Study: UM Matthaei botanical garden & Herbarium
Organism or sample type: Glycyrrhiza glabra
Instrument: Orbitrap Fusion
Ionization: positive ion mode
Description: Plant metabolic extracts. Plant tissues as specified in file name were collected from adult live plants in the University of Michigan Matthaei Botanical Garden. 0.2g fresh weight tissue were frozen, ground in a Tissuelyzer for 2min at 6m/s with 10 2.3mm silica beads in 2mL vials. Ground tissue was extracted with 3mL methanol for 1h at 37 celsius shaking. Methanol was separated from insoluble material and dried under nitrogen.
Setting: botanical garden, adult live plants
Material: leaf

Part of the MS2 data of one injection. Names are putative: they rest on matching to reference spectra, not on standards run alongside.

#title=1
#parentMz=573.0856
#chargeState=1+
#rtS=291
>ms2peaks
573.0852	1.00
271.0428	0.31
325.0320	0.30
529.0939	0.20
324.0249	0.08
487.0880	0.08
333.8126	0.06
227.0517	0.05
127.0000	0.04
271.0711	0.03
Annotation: Level 3: C24H22O15 | [M+Na]+ | Quercetin 3-O-malonylglucoside or isomer | O=C(O)CC(=O)OCC1OC(Oc2c(-c3ccc(O)c(O)c3)oc3cc(O)cc(O)c3c2=O)C(O)C(O)C1O. Class: Flavonoids.
Peak formulas, by exact mass: m/z 127.0000 C3H4NaO4+; m/z 227.0517 C8H12NaO6+; m/z 271.0428 C9H12NaO8+; m/z 324.0249 C15H9NaO7+•; m/z 325.0320 C15H10NaO7+; m/z 529.0939 C23H22NaO13+; m/z 573.0852 C24H22NaO15+ (precursor)

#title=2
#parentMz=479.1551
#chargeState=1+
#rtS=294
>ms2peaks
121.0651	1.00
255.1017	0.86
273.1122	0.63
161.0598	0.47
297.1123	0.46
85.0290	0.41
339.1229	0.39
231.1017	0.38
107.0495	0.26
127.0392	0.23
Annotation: Ion C23H27O11+, likely [M+H]+ of C23H26O11; structure open. Class: Stilbenes.
Peak formulas, by exact mass: m/z 85.0290 C4H5O2+; m/z 107.0495 C7H7O+; m/z 121.0651 C8H9O+; m/z 127.0392 C6H7O3+; m/z 161.0598 C10H9O2+; m/z 231.1017 C14H15O3+; m/z 255.1017 C16H15O3+; m/z 273.1122 C16H17O4+; m/z 297.1123 C18H17O4+; m/z 339.1229 C20H19O5+

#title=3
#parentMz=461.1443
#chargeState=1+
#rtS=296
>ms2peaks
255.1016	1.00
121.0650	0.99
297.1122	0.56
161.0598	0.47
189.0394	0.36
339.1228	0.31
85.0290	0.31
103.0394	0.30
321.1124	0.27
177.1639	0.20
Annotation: Ion formula C23H25O10+; adduct and structure open.
Peak formulas, by exact mass: m/z 85.0290 C4H5O2+; m/z 103.0394 C4H7O3+; m/z 121.0650 C8H9O+; m/z 161.0598 C10H9O2+; m/z 189.0394 C7H9O6+; m/z 255.1016 C16H15O3+; m/z 297.1122 C18H17O4+; m/z 321.1124 C20H17O4+; m/z 339.1228 C20H19O5+

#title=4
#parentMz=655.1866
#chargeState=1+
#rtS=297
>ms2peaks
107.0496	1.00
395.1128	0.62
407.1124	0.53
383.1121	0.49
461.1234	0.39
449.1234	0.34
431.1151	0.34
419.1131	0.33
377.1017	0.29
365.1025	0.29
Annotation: Ion formula C29H35O17+; adduct and structure open.
Peak formulas, by exact mass: m/z 107.0496 C7H7O+; m/z 365.1025 C21H17O6+; m/z 383.1121 C21H19O7+; m/z 395.1128 C22H19O7+; m/z 461.1234 C26H21O8+

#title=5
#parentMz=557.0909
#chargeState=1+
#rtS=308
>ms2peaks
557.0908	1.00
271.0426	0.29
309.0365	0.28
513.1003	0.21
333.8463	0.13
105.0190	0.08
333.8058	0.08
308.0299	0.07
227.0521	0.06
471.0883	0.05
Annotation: Ion C24H22NaO14+, likely [M+Na]+ of C24H22O14; structure open. Class: Flavonoids.
Possible structures for C24H22O14 [M+Na]+ (probability): UNII-Y21Y84KXUM, O=C(O)CC(=O)OCC1OC(Oc2c(-c3ccc(O)cc3)oc3cc(O)cc(O)c3c2=O)C(O)C(O)C1O: 0.49; O=C(O)CC(=O)OC1C(O)C(CO)OC(Oc2c(-c3ccc(O)cc3)oc3cc(O)cc(O)c3c2=O)C1O: 0.13; O=C(O)CC(=O)OC1C(CO)OC(Oc2c(-c3ccc(O)cc3)oc3cc(O)cc(O)c3c2=O)C(O)C1O: 0.11; none of these: 0.27
Peak formulas, by exact mass: m/z 105.0190 C3H5O4+; m/z 227.0521 C8H12NaO6+; m/z 271.0426 C9H12NaO8+; m/z 308.0299 C15H9NaO6+•; m/z 309.0365 C15H10NaO6+; m/z 471.0883 C21H20NaO11+; m/z 513.1003 C23H22NaO12+; m/z 557.0908 C24H22NaO14+ (precursor)

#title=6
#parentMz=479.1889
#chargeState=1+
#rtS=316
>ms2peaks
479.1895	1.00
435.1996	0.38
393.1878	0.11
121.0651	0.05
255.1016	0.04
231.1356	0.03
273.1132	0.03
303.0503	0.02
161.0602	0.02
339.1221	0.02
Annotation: Ion C22H32NaO10+, likely [M+Na]+ of C22H32O10; structure open.
Possible structures for C22H32O10 [M+Na]+ (probability): CC1=CC(=O)CC(C)(C)C1C=CC(C)OC1OC(COC(=O)CC(=O)O)C(O)C(O)C1O (in silico): 0.10; none of these: 0.90
Peak formulas, by exact mass: m/z 121.0651 C8H9O+; m/z 161.0602 C10H9O2+; m/z 231.1356 C13H20NaO2+; m/z 255.1016 C16H15O3+; m/z 273.1132 C16H17O4+; m/z 339.1221 C20H19O5+; m/z 393.1878 C19H30NaO7+; m/z 435.1996 C21H32NaO8+; m/z 479.1895 C22H32NaO10+ (precursor)

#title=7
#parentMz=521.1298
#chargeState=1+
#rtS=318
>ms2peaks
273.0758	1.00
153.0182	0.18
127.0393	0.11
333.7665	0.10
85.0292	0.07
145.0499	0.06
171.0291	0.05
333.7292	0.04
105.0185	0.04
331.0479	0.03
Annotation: Ion C24H25O13+, likely [M+H]+ of C24H24O13; structure open. Class: Flavonoids.
Possible structures for C24H24O13 [M+H]+ (probability): O=C(O)CC(=O)OCC1OC(Oc2cc(O)c3c(c2)OC(c2ccc(O)cc2)CC3=O)C(O)C(O)C1O: 0.48; O=C(O)CC(=O)OCC1OC(Oc2ccc(C3CC(=O)c4c(O)cc(O)cc4O3)cc2)C(O)C(O)C1O (in silico): 0.04; none of these: 0.48
Peak formulas, by exact mass: m/z 85.0292 C4H5O2+; m/z 127.0393 C6H7O3+; m/z 145.0499 C6H9O4+; m/z 153.0182 C7H5O4+; m/z 171.0291 C7H7O5+; m/z 273.0758 C15H13O5+

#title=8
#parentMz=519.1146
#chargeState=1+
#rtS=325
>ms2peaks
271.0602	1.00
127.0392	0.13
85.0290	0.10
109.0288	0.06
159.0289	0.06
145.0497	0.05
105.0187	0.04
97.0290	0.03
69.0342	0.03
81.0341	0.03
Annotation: Ion formula C24H23O13+; adduct and structure open.
Peak formulas, by exact mass: m/z 85.0290 C4H5O2+; m/z 105.0187 C3H5O4+; m/z 109.0288 C6H5O2+; m/z 127.0392 C6H7O3+; m/z 145.0497 C6H9O4+; m/z 159.0289 C6H7O5+; m/z 271.0602 C15H11O5+

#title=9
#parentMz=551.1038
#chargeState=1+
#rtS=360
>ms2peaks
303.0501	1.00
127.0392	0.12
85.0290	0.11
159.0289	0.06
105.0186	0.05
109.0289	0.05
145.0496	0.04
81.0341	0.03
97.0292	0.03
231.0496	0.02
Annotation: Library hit: Quercetin 3-O-malonylglucoside; C24H22O15; [M+H]+; O=C(O)CC(=O)OCC1OC(Oc2c(-c3ccc(O)c(O)c3)oc3cc(O)cc(O)c3c2=O)C(O)C(O)C1O. Regioisomers cannot be ruled out by MS2.
Peak formulas, by exact mass: m/z 81.0341 C5H5O+; m/z 85.0290 C4H5O2+; m/z 97.0292 C5H5O2+; m/z 105.0186 C3H5O4+; m/z 109.0289 C6H5O2+; m/z 127.0392 C6H7O3+; m/z 145.0496 C6H9O4+; m/z 159.0289 C6H7O5+; m/z 231.0496 C9H11O7+; m/z 303.0501 C15H11O7+

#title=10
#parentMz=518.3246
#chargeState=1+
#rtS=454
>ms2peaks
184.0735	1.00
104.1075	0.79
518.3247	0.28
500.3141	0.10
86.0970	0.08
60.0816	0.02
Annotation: LPC 18:3, C26H48NO7P, [M+H]+; lysophosphatidylcholine by its class-specific fragments.
Peak formulas, by exact mass: m/z 86.0970 C5H12N+; m/z 104.1075 C5H14NO+; m/z 184.0735 C5H15NO4P+; m/z 500.3141 C26H47NO6P+; m/z 518.3247 C26H49NO7P+ (precursor)

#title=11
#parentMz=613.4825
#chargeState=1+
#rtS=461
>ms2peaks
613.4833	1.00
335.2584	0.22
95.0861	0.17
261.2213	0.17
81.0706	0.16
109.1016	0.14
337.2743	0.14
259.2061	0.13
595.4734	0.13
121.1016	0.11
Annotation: Ion C39H65O5+, likely [M+H]+ of C39H64O5; structure open. Class: Glycerolipids.
Peak formulas, by exact mass: m/z 81.0706 C6H9+; m/z 95.0861 C7H11+; m/z 109.1016 C8H13+; m/z 121.1016 C9H13+; m/z 259.2061 C18H27O+; m/z 261.2213 C18H29O+; m/z 335.2584 C21H35O3+; m/z 337.2743 C21H37O3+; m/z 595.4734 C39H63O4+; m/z 613.4833 C39H65O5+ (precursor)

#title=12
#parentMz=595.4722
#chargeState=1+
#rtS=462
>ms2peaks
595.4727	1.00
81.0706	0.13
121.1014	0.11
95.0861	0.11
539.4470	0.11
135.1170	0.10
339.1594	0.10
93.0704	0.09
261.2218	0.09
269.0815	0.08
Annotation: Ion formula C39H63O4+; adduct and structure open. Class: Glycerolipids.
Peak formulas, by exact mass: m/z 81.0706 C6H9+; m/z 93.0704 C7H9+; m/z 95.0861 C7H11+; m/z 121.1014 C9H13+; m/z 135.1170 C10H15+; m/z 261.2218 C18H29O+; m/z 539.4470 C36H59O3+; m/z 595.4727 C39H63O4+ (precursor)

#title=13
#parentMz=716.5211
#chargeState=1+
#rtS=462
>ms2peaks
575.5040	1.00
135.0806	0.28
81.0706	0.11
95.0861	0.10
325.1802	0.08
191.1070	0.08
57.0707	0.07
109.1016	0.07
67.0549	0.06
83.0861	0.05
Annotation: [M+H]+ of PE 34:2, C39H74NO8P (rule-based lipid annotation). Sum composition; the individual chains are not resolved.
Peak formulas, by exact mass: m/z 57.0707 C4H9+; m/z 67.0549 C5H7+; m/z 81.0706 C6H9+; m/z 83.0861 C6H11+; m/z 95.0861 C7H11+; m/z 109.1016 C8H13+; m/z 135.0806 C9H11O+; m/z 191.1070 C12H15O2+; m/z 325.1802 C21H25O3+; m/z 575.5040 C37H67O4+

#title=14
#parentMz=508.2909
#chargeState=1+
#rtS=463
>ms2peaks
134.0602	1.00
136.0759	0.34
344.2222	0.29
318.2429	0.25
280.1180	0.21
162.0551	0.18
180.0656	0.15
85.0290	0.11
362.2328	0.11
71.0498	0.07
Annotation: Ion C27H42NO8+, likely [M+H]+ of C27H41NO8; structure open.
Possible structures for C27H41NO8 [M+H]+ (probability): CCCCCCCCCCCC(=O)NC(=Cc1ccc(OC2OC(C)C(O)C(O)C2O)cc1)C(=O)O (in silico): 0.19; none of these: 0.81
Peak formulas, by exact mass: m/z 71.0498 C4H7O+; m/z 85.0290 C4H5O2+; m/z 134.0602 C8H8NO+; m/z 136.0759 C8H10NO+; m/z 162.0551 C9H8NO2+; m/z 180.0656 C9H10NO3+; m/z 280.1180 C14H18NO5+; m/z 318.2429 C20H32NO2+; m/z 344.2222 C21H30NO3+; m/z 362.2328 C21H32NO4+

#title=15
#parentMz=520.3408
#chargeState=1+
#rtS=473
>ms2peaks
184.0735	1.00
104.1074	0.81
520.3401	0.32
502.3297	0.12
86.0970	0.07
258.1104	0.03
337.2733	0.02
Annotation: LPC 18:2, C26H50NO7P, [M+H]+; lysophosphatidylcholine by its class-specific fragments. Double-bond position and branching are not determined.
Peak formulas, by exact mass: m/z 86.0970 C5H12N+; m/z 104.1074 C5H14NO+; m/z 184.0735 C5H15NO4P+; m/z 502.3297 C26H49NO6P+; m/z 520.3401 C26H51NO7P+ (precursor)

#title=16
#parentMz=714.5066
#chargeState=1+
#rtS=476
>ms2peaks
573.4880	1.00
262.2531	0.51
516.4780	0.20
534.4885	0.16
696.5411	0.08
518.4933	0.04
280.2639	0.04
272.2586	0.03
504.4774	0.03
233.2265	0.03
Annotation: [M+H]+ of PE 34:3, C39H72NO8P (rule-based lipid annotation).
Peak formulas, by exact mass: m/z 262.2531 C18H32N+; m/z 516.4780 C34H62NO2+; m/z 518.4933 C34H64NO2+; m/z 534.4885 C34H64NO3+; m/z 573.4880 C37H65O4+

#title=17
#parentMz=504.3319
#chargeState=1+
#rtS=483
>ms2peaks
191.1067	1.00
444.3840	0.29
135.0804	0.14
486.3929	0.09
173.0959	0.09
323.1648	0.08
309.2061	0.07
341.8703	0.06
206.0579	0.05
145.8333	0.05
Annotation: Ion C29H46NO6+, likely [M+NH4]+ of C29H42O6; structure open.
Peak formulas, by exact mass: m/z 135.0804 C9H11O+; m/z 173.0959 C12H13O+; m/z 191.1067 C12H15O2+; m/z 309.2061 C18H29O4+

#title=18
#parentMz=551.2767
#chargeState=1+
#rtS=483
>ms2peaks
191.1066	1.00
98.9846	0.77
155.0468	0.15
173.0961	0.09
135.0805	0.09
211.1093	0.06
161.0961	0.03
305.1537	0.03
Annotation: Ion formula C29H44O8P+; adduct and structure open.
Peak formulas, by exact mass: m/z 98.9846 H4O4P+; m/z 135.0805 C9H11O+; m/z 155.0468 C4H12O4P+; m/z 173.0961 C12H13O+; m/z 191.1066 C12H15O2+; m/z 211.1093 C8H20O4P+

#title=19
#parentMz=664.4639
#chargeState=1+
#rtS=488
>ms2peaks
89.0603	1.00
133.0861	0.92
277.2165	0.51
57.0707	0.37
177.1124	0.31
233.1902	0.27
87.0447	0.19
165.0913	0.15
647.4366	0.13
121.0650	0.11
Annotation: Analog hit: Nonoxynol-9 | CCCCCCCCCc1ccc(OCCOCCOCCOCCOCCOCCOCCOCCOCCO)cc1 | [M+NH4]+ | delta +30.0106 | +CH2O. Formula C34H62O11, [M+NH4]+. The link is tentative.
Peak formulas, by exact mass: m/z 57.0707 C4H9+; m/z 87.0447 C4H7O2+; m/z 89.0603 C4H9O2+; m/z 121.0650 C8H9O+; m/z 133.0861 C6H13O3+; m/z 165.0913 C10H13O2+; m/z 177.1124 C8H17O4+; m/z 277.2165 C18H29O2+; m/z 647.4366 C34H63O11+

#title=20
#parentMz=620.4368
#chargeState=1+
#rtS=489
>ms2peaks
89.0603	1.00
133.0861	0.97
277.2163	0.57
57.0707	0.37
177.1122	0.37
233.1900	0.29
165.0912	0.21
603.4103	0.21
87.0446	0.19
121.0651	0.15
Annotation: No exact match. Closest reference: Nonoxynol-9, CCCCCCCCCc1ccc(OCCOCCOCCOCCOCCOCCOCCOCCOCCO)cc1 ([M+NH4]+ 634.4525), shifted by -14.0157 (-CH2). Ion C32H62NO10+, neutral C32H58O10. Suggests one CH2 fewer (demethylated form or lower homolog). The formula is firmer than the structure.
Peak formulas, by exact mass: m/z 57.0707 C4H9+; m/z 87.0446 C4H7O2+; m/z 89.0603 C4H9O2+; m/z 121.0651 C8H9O+; m/z 133.0861 C6H13O3+; m/z 165.0912 C10H13O2+; m/z 177.1122 C8H17O4+; m/z 233.1900 C16H25O+; m/z 277.2163 C18H29O2+; m/z 603.4103 C32H59O10+
